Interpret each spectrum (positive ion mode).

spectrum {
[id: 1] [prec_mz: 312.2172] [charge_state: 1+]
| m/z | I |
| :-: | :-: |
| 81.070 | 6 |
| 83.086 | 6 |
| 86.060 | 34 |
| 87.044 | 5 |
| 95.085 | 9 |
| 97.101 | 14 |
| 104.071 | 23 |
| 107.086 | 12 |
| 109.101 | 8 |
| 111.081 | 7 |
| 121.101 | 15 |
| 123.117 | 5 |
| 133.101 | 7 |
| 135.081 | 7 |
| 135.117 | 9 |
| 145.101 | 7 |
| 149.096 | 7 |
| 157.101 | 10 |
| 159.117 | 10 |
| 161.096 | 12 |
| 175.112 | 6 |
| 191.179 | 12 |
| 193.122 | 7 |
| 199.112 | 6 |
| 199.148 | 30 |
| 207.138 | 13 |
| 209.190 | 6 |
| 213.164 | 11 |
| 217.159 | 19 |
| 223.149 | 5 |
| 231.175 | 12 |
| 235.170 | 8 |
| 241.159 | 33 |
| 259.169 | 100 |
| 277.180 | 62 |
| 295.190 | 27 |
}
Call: Ion formula C17H30NO4+; adduct and structure open. Retention time: 229 s.
Peak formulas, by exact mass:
81.070 C6H9+
83.086 C6H11+
87.044 C4H7O2+
95.085 C7H11+
97.101 C7H13+
107.086 C8H11+
109.101 C8H13+
111.081 C7H11O+
121.101 C9H13+
123.117 C9H15+
133.101 C10H13+
135.081 C9H11O+
135.117 C10H15+
145.101 C11H13+
149.096 C10H13O+
157.101 C12H13+
159.117 C12H15+
161.096 C11H13O+
191.179 C14H23+
193.122 C12H17O2+
199.112 C14H15O+
199.148 C15H19+
207.138 C13H19O2+
209.190 C14H25O+
213.164 C16H21+
217.159 C15H21O+
223.149 C17H19+
231.175 C16H23O+
235.170 C15H23O2+
241.159 C17H21O+
259.169 C17H23O2+
277.180 C17H25O3+
295.190 C17H27O4+

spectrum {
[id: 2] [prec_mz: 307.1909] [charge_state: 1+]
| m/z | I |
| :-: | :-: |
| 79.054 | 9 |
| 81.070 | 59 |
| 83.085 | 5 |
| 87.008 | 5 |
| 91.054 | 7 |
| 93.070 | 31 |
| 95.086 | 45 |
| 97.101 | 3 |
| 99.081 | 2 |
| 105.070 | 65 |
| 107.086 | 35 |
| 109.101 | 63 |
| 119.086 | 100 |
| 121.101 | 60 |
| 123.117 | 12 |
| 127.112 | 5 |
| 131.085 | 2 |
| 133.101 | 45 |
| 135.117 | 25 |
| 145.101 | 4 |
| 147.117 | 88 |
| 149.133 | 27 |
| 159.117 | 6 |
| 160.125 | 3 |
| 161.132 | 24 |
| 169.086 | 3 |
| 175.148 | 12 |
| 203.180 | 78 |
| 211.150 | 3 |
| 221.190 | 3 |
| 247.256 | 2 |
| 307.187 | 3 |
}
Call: Ion formula C18H27O4+; adduct and structure open. Retention time: 218 s.
Peak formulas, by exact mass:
79.054 C6H7+
81.070 C6H9+
83.085 C6H11+
87.008 C3H3O3+
91.054 C7H7+
93.070 C7H9+
95.086 C7H11+
105.070 C8H9+
107.086 C8H11+
109.101 C8H13+
119.086 C9H11+
121.101 C9H13+
123.117 C9H15+
127.112 C8H15O+
133.101 C10H13+
135.117 C10H15+
145.101 C11H13+
147.117 C11H15+
149.133 C11H17+
159.117 C12H15+
161.132 C12H17+
175.148 C13H19+
203.180 C15H23+
307.187 precursor

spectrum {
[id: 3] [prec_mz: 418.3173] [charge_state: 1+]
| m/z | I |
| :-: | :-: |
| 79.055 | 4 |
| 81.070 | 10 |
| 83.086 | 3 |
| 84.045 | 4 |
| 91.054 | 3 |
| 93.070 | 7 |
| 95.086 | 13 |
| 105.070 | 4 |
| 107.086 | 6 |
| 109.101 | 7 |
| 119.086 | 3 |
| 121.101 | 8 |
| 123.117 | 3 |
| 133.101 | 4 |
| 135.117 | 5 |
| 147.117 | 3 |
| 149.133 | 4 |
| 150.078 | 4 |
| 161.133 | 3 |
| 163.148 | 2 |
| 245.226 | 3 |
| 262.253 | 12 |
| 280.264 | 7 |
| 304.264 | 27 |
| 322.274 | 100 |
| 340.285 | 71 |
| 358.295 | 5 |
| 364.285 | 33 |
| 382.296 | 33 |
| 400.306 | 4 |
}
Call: Ion C22H44NO6+; neutral C22H43NO6, RDBE 2; structure open. Retention time: 224 s.
Peak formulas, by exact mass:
79.055 C6H7+
81.070 C6H9+
84.045 C4H6NO+
93.070 C7H9+
95.086 C7H11+
107.086 C8H11+
109.101 C8H13+
121.101 C9H13+
133.101 C10H13+
135.117 C10H15+
280.264 C18H34NO+
304.264 C20H34NO+
322.274 C20H36NO2+
340.285 C20H38NO3+
358.295 C20H40NO4+
364.285 C22H38NO3+
382.296 C22H40NO4+

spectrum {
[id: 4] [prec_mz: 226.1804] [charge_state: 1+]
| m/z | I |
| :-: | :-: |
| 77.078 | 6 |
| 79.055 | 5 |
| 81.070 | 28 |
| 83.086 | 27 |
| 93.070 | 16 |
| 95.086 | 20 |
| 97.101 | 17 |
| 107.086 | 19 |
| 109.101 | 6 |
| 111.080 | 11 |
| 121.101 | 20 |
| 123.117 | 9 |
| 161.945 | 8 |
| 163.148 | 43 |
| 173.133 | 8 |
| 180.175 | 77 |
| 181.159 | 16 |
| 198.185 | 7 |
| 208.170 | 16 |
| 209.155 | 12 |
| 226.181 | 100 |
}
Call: Ion formula C13H24NO2+; adduct and structure open. Retention time: 223 s.
Structure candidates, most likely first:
13-amino-13-oxotridecanoic acid, NC(=O)CCCCCCCCCCCC(=O)O as [M+H-H2O]+ (in silico) (0.09)
azacyclotetradecane-2,14-dione, O=C1CCCCCCCCCCCC(=O)N1 as [M+H]+ (0.03)
12-(methylamino)-12-oxododecanoic acid, CNC(=O)CCCCCCCCCCC(=O)O as [M+H-H2O]+ (0.03)
something else (0.85)
Peak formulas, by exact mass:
79.055 C6H7+
81.070 C6H9+
83.086 C6H11+
93.070 C7H9+
95.086 C7H11+
97.101 C7H13+
107.086 C8H11+
109.101 C8H13+
111.080 C7H11O+
121.101 C9H13+
123.117 C9H15+
163.148 C12H19+
173.133 C13H17+
180.175 C12H22N+
181.159 C12H21O+
198.185 C12H24NO+
208.170 C13H22NO+
226.181 precursor

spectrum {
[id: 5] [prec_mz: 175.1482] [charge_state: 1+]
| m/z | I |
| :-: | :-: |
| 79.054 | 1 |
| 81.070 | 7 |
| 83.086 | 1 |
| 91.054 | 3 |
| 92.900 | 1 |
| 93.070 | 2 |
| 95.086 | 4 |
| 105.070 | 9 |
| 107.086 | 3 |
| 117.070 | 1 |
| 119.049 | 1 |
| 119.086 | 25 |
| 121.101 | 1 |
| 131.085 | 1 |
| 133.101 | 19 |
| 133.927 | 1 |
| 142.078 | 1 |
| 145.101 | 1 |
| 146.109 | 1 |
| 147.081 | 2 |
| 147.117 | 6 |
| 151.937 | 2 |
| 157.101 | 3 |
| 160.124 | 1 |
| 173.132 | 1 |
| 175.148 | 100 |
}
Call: Ion formula C13H19+; adduct and structure open. Retention time: 227 s.
Structure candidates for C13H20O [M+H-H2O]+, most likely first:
2,5,5-trimethyl-1,3,6,7-tetrahydronaphthalen-2-ol, CC1(O)CC=C2C(=CCCC2(C)C)C1 (0.12)
CC1=CC2=CC(O)CC(C)(C)C2CC1 (in silico) (0.03)
something else (0.85)
Peak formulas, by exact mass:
81.070 C6H9+
91.054 C7H7+
93.070 C7H9+
95.086 C7H11+
105.070 C8H9+
107.086 C8H11+
119.086 C9H11+
131.085 C10H11+
133.101 C10H13+
147.117 C11H15+
175.148 precursor

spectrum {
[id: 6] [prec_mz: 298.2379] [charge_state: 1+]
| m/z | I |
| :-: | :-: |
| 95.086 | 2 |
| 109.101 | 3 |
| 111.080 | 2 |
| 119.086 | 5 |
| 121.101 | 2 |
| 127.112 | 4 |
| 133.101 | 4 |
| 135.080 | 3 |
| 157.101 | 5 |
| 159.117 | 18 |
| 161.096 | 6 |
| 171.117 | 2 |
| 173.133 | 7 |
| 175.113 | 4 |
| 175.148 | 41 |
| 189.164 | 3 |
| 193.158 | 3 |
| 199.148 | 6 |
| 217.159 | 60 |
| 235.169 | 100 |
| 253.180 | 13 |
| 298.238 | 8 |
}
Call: C17H32NO3+; most likely C17H28O3 as [M+NH4]+. No structure assigned. Retention time: 227 s.
Peak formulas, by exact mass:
119.086 C9H11+
157.101 C12H13+
159.117 C12H15+
161.096 C11H13O+
199.148 C15H19+
217.159 C15H21O+
235.169 C15H23O2+
253.180 C15H25O3+
298.238 precursor

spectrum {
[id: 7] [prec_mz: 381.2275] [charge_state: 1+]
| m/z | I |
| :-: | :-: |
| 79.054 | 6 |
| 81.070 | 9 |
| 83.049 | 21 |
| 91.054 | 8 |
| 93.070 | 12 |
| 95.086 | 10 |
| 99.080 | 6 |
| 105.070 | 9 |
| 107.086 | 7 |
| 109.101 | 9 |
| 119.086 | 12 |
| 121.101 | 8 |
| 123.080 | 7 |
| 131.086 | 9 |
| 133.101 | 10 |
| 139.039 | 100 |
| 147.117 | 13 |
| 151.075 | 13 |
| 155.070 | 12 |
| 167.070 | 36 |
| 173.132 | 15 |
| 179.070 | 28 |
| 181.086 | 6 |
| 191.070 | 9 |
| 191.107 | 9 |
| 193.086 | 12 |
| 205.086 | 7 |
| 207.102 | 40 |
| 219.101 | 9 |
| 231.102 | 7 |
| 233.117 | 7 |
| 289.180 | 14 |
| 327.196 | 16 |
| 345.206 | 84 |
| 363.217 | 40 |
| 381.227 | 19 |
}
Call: Ion formula C21H33O6+; adduct and structure open. Retention time: 217 s.
Peak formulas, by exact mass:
79.054 C6H7+
81.070 C6H9+
83.049 C5H7O+
91.054 C7H7+
93.070 C7H9+
95.086 C7H11+
99.080 C6H11O+
105.070 C8H9+
107.086 C8H11+
109.101 C8H13+
119.086 C9H11+
121.101 C9H13+
123.080 C8H11O+
131.086 C10H11+
133.101 C10H13+
139.039 C7H7O3+
147.117 C11H15+
151.075 C9H11O2+
155.070 C8H11O3+
167.070 C9H11O3+
173.132 C13H17+
179.070 C10H11O3+
181.086 C10H13O3+
191.070 C11H11O3+
191.107 C12H15O2+
193.086 C11H13O3+
205.086 C12H13O3+
207.102 C12H15O3+
219.101 C13H15O3+
233.117 C14H17O3+
289.180 C18H25O3+
327.196 C21H27O3+
345.206 C21H29O4+
363.217 C21H31O5+
381.227 precursor

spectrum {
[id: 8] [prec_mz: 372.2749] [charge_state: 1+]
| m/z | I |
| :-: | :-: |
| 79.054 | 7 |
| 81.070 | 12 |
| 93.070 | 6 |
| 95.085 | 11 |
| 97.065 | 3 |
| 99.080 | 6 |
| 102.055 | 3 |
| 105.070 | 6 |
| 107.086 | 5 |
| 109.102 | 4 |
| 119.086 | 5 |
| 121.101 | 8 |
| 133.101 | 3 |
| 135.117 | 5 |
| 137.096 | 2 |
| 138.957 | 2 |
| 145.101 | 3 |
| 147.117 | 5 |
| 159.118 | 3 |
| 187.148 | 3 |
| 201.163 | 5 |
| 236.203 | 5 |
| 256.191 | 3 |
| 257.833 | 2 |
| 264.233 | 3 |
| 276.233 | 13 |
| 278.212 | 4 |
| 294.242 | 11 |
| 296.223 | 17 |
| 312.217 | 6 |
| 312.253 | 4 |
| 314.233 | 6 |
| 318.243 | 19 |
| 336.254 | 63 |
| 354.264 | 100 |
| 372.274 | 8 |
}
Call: C20H38NO5+; most likely C20H37NO5 as [M+H]+. No structure assigned. Retention time: 220 s.
Structure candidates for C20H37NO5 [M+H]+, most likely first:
CC1NC(CC(CC=O)CCCCCCCC(O)CC(=O)O)CCC1O (0.09)
CC1NC(C2CCC(CCCCCC(O)CC(=O)O)C(O)C2)CCC1O (0.09)
CC1C(O)CCC2CC(C(O)CCCCCCC(O)CC(=O)O)CCN21 (0.04)
something else (0.78)
Peak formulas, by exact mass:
79.054 C6H7+
81.070 C6H9+
93.070 C7H9+
95.085 C7H11+
99.080 C6H11O+
105.070 C8H9+
107.086 C8H11+
119.086 C9H11+
121.101 C9H13+
135.117 C10H15+
147.117 C11H15+
201.163 C15H21+
276.233 C18H30NO+
278.212 C17H28NO2+
294.242 C18H32NO2+
296.223 C17H30NO3+
312.217 C17H30NO4+
314.233 C17H32NO4+
318.243 C20H32NO2+
336.254 C20H34NO3+
354.264 C20H36NO4+
372.274 precursor

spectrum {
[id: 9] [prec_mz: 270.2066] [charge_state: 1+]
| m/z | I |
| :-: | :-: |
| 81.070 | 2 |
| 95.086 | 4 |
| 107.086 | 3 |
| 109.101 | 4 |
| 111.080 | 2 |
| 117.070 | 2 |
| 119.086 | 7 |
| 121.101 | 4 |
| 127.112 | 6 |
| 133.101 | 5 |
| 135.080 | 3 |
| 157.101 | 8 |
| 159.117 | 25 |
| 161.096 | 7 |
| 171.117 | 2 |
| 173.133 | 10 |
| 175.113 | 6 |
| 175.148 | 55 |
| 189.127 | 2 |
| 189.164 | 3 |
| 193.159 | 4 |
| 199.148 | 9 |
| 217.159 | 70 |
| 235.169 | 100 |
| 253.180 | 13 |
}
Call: C15H28NO3+; most likely C15H24O3 as [M+NH4]+. No structure assigned. Retention time: 227 s.
Peak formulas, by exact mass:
109.101 C8H13+
119.086 C9H11+
121.101 C9H13+
127.112 C8H15O+
133.101 C10H13+
157.101 C12H13+
159.117 C12H15+
173.133 C13H17+
175.148 C13H19+
193.159 C13H21O+
199.148 C15H19+
217.159 C15H21O+
235.169 C15H23O2+
253.180 C15H25O3+

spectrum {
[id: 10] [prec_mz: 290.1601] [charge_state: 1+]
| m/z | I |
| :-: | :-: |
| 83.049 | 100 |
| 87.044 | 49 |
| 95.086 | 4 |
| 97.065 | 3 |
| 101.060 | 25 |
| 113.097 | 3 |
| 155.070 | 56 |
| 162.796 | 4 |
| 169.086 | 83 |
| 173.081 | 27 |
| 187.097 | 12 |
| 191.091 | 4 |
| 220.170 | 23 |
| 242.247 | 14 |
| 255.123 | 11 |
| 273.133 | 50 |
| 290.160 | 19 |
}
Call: Ion formula C13H24NO6+; adduct and structure open. Retention time: 235 s.
Peak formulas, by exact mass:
83.049 C5H7O+
87.044 C4H7O2+
95.086 C7H11+
101.060 C5H9O2+
155.070 C8H11O3+
169.086 C9H13O3+
173.081 C8H13O4+
187.097 C9H15O4+
255.123 C13H19O5+
273.133 C13H21O6+
290.160 precursor

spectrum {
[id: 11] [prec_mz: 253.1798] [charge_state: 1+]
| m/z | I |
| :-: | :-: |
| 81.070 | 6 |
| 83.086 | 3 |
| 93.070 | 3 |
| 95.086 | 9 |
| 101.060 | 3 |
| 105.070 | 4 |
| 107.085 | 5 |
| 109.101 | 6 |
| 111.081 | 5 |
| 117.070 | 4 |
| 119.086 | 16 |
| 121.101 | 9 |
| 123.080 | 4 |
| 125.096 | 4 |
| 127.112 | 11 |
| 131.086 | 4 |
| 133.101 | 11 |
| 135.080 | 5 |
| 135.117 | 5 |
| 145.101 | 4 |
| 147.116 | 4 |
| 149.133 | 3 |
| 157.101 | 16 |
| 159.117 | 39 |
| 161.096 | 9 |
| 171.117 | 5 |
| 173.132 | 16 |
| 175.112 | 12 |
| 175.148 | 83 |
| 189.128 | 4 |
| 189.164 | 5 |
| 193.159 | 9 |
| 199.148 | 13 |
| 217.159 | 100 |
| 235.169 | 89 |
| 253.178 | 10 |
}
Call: C15H25O3+; most likely C15H24O3 as [M+H]+. No structure assigned. Retention time: 233 s.
Peak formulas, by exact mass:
81.070 C6H9+
95.086 C7H11+
105.070 C8H9+
107.085 C8H11+
109.101 C8H13+
111.081 C7H11O+
117.070 C9H9+
119.086 C9H11+
121.101 C9H13+
123.080 C8H11O+
127.112 C8H15O+
131.086 C10H11+
133.101 C10H13+
135.080 C9H11O+
135.117 C10H15+
147.116 C11H15+
157.101 C12H13+
159.117 C12H15+
171.117 C13H15+
173.132 C13H17+
175.112 C12H15O+
175.148 C13H19+
189.128 C13H17O+
189.164 C14H21+
193.159 C13H21O+
199.148 C15H19+
217.159 C15H21O+
235.169 C15H23O2+
253.178 precursor

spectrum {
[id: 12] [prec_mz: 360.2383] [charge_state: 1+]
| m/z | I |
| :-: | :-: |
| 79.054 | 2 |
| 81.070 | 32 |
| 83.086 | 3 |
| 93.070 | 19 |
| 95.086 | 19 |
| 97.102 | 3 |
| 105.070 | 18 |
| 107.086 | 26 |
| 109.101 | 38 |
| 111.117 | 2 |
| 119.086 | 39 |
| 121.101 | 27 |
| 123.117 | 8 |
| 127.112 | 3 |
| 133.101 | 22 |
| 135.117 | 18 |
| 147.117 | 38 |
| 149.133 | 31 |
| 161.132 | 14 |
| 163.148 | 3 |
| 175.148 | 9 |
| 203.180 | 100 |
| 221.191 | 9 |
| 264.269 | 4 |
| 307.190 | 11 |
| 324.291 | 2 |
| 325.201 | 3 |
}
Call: C18H34NO6+; most likely C18H30O6 as [M+NH4]+. No structure assigned. Likely class: Prenol lipids. Retention time: 219 s.
Peak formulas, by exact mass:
81.070 C6H9+
93.070 C7H9+
95.086 C7H11+
105.070 C8H9+
107.086 C8H11+
109.101 C8H13+
119.086 C9H11+
121.101 C9H13+
123.117 C9H15+
133.101 C10H13+
135.117 C10H15+
147.117 C11H15+
149.133 C11H17+
161.132 C12H17+
175.148 C13H19+
203.180 C15H23+
221.191 C15H25O+
307.190 C18H27O4+

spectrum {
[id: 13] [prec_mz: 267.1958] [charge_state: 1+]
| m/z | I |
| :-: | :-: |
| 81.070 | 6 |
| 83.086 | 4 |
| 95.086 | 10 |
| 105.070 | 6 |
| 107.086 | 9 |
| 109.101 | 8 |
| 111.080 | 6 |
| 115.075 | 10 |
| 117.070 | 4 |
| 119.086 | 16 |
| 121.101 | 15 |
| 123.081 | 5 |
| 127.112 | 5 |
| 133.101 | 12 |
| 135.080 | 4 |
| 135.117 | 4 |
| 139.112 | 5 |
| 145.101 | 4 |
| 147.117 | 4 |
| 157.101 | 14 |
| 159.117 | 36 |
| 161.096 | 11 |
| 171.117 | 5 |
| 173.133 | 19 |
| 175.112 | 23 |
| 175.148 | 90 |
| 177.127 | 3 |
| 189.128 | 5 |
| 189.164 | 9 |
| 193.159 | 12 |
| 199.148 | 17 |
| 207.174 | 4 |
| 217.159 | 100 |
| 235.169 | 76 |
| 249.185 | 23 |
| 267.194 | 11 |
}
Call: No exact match. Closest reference: 7-methylidene-10-oxo-4-propan-2-ylundec-5-enoic acid, C=C(C=CC(CCC(=O)O)C(C)C)CCC(C)=O ([M+H]+ 253.1798), shifted by +14.0157 (+CH2). 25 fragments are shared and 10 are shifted. Formula C16H26O3, [M+H]+. The scaffold is a hypothesis. Retention time: 237 s.
Peak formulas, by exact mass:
81.070 C6H9+
83.086 C6H11+
95.086 C7H11+
105.070 C8H9+
107.086 C8H11+
109.101 C8H13+
111.080 C7H11O+
115.075 C6H11O2+
119.086 C9H11+
121.101 C9H13+
123.081 C8H11O+
127.112 C8H15O+
133.101 C10H13+
135.080 C9H11O+
135.117 C10H15+
139.112 C9H15O+
147.117 C11H15+
171.117 C13H15+
173.133 C13H17+
175.148 C13H19+
177.127 C12H17O+
189.128 C13H17O+
189.164 C14H21+
193.159 C13H21O+
199.148 C15H19+
207.174 C14H23O+
217.159 C15H21O+
235.169 C15H23O2+
249.185 C16H25O2+
267.194 precursor

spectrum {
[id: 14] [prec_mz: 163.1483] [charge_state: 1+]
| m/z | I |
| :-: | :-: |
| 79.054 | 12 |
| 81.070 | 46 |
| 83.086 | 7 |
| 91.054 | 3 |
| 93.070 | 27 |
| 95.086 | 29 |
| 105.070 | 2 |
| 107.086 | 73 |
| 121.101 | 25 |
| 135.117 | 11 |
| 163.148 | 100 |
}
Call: Ion formula C12H19+; adduct and structure open. Possibly formed in the source. Retention time: 225 s.
Peak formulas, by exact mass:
79.054 C6H7+
81.070 C6H9+
83.086 C6H11+
93.070 C7H9+
95.086 C7H11+
107.086 C8H11+
121.101 C9H13+
135.117 C10H15+
163.148 precursor

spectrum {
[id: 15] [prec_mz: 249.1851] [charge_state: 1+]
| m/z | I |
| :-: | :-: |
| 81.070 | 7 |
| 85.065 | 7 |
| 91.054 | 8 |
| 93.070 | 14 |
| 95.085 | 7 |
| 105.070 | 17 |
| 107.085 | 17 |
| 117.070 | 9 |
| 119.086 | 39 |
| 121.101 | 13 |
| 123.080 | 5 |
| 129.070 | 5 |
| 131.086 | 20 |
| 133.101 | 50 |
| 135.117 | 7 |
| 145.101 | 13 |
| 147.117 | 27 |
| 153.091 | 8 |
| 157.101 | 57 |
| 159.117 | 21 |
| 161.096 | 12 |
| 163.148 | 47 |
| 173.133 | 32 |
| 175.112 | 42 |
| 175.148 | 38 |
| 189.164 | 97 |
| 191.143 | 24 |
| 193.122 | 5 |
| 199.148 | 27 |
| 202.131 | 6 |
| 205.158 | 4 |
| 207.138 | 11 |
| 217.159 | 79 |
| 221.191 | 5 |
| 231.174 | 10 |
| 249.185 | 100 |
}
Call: Ion formula C16H25O2+; adduct and structure open. Retention time: 220 s.
Peak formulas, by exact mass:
81.070 C6H9+
85.065 C5H9O+
91.054 C7H7+
93.070 C7H9+
95.085 C7H11+
105.070 C8H9+
107.085 C8H11+
117.070 C9H9+
119.086 C9H11+
121.101 C9H13+
123.080 C8H11O+
129.070 C10H9+
131.086 C10H11+
133.101 C10H13+
135.117 C10H15+
145.101 C11H13+
147.117 C11H15+
153.091 C9H13O2+
159.117 C12H15+
161.096 C11H13O+
163.148 C12H19+
173.133 C13H17+
175.112 C12H15O+
175.148 C13H19+
189.164 C14H21+
191.143 C13H19O+
193.122 C12H17O2+
199.148 C15H19+
205.158 C14H21O+
207.138 C13H19O2+
217.159 C15H21O+
221.191 C15H25O+
231.174 C16H23O+
249.185 precursor

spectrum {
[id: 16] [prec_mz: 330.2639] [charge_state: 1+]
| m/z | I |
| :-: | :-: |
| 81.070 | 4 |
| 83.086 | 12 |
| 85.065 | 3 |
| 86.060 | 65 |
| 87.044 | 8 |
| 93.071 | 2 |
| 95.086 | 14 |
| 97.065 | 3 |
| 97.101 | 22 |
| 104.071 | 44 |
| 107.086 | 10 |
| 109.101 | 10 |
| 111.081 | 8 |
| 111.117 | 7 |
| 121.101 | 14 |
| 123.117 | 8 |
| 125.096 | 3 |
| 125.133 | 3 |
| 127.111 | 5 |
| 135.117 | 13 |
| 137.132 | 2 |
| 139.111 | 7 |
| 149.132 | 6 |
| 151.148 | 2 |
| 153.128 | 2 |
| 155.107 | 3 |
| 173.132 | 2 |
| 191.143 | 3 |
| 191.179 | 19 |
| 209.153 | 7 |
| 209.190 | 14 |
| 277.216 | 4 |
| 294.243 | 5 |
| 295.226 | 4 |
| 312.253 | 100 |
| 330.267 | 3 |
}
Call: Ion formula C18H36NO4+; adduct and structure open. Retention time: 229 s.
Peak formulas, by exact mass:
81.070 C6H9+
83.086 C6H11+
86.060 C4H8NO+
87.044 C4H7O2+
95.086 C7H11+
97.101 C7H13+
104.071 C4H10NO2+
107.086 C8H11+
109.101 C8H13+
111.081 C7H11O+
111.117 C8H15+
121.101 C9H13+
123.117 C9H15+
127.111 C8H15O+
135.117 C10H15+
139.111 C9H15O+
149.132 C11H17+
209.190 C14H25O+
277.216 C18H29O2+
294.243 C18H32NO2+
295.226 C18H31O3+
312.253 C18H34NO3+
330.267 precursor

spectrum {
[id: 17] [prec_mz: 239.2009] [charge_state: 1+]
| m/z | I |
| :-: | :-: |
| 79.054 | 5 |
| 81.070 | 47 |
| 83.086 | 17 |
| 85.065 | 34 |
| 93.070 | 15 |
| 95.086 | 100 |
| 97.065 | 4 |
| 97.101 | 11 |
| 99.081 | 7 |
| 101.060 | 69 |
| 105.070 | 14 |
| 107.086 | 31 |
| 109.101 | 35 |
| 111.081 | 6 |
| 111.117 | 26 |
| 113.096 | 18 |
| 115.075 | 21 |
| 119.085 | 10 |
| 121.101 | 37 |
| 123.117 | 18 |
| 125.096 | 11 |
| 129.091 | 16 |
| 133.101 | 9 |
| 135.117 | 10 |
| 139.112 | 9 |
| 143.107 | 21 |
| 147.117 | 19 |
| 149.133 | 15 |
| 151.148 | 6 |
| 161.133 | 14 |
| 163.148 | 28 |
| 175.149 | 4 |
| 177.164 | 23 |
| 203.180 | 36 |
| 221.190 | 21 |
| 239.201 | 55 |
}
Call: Ion formula C15H27O2+; adduct and structure open. Retention time: 225 s.
Peak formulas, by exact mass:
79.054 C6H7+
81.070 C6H9+
83.086 C6H11+
85.065 C5H9O+
93.070 C7H9+
95.086 C7H11+
97.065 C6H9O+
97.101 C7H13+
99.081 C6H11O+
101.060 C5H9O2+
105.070 C8H9+
107.086 C8H11+
109.101 C8H13+
111.081 C7H11O+
111.117 C8H15+
113.096 C7H13O+
115.075 C6H11O2+
119.085 C9H11+
121.101 C9H13+
123.117 C9H15+
125.096 C8H13O+
129.091 C7H13O2+
135.117 C10H15+
139.112 C9H15O+
143.107 C8H15O2+
149.133 C11H17+
151.148 C11H19+
161.133 C12H17+
163.148 C12H19+
177.164 C13H21+
203.180 C15H23+
221.190 C15H25O+
239.201 precursor

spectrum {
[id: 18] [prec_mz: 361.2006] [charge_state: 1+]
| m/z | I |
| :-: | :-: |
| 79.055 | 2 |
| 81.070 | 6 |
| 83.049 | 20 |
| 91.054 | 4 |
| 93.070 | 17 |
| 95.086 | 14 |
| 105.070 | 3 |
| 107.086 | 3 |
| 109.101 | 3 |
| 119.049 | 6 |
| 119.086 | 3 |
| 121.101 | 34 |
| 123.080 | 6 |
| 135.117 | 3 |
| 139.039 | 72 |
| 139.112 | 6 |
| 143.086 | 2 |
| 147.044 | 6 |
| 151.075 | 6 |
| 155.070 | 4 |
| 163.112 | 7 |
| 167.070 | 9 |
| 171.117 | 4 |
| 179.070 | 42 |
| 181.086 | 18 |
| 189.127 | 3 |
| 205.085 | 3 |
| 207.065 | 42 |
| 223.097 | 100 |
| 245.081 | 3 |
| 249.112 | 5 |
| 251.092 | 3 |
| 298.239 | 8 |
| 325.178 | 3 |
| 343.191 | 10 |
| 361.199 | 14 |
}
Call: Ion formula C21H29O5+; adduct and structure open. Retention time: 233 s.
Peak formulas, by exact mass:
81.070 C6H9+
83.049 C5H7O+
93.070 C7H9+
95.086 C7H11+
119.049 C8H7O+
121.101 C9H13+
123.080 C8H11O+
139.039 C7H7O3+
139.112 C9H15O+
147.044 C9H7O2+
151.075 C9H11O2+
163.112 C11H15O+
167.070 C9H11O3+
179.070 C10H11O3+
181.086 C10H13O3+
207.065 C11H11O4+
223.097 C12H15O4+
249.112 C14H17O4+
343.191 C21H27O4+
361.199 precursor

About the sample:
Source: Eutypa lata
Mass spectrometer: Q Exactive
Preparation in this study: Fungal culture extracts analysed by LC-MS on a Q Exactive.
Extract: culture extract
Treatment: iron added
Study: Fungal siderophores with iron-addition
MassIVE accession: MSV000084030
